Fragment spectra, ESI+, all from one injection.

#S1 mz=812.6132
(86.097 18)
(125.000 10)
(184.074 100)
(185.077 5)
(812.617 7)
Lipid: PC 38:3 (C46H86NO8P, [M+H]+). Observed at 13.3 min.
Peak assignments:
m/z 812.617 C46H87NO8P+ precursor
m/z 184.074 C5H15NO4P+
m/z 125.000 C2H6O4P+
m/z 86.097 C5H12N+

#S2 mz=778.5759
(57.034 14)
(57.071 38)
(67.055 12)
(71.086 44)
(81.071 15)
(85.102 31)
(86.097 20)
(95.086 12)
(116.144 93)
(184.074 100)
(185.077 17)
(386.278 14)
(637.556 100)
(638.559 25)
The ion is best explained as C45H81NO7P+. Observed at 13.4 min.
Peak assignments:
m/z 184.074 C5H15NO4P+
m/z 116.144 C7H18N+
m/z 95.086 C7H11+
m/z 86.097 C5H12N+
m/z 85.102 C6H13+
m/z 81.071 C6H9+
m/z 71.086 C5H11+
m/z 67.055 C5H7+
m/z 57.071 C4H9+
m/z 57.034 C3H5O+

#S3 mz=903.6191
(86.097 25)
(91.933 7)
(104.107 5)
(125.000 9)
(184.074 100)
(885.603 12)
No annotation. Observed at 13.3 min.

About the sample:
Sample origin: Homo sapiens
Acquired on: Q-Exactive
Preparation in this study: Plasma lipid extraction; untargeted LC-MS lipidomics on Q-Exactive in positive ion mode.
Clinical group: early-stage lung cancer
Method: positive mode LC-MS, Q-Exactive
Material: plasma
Dataset: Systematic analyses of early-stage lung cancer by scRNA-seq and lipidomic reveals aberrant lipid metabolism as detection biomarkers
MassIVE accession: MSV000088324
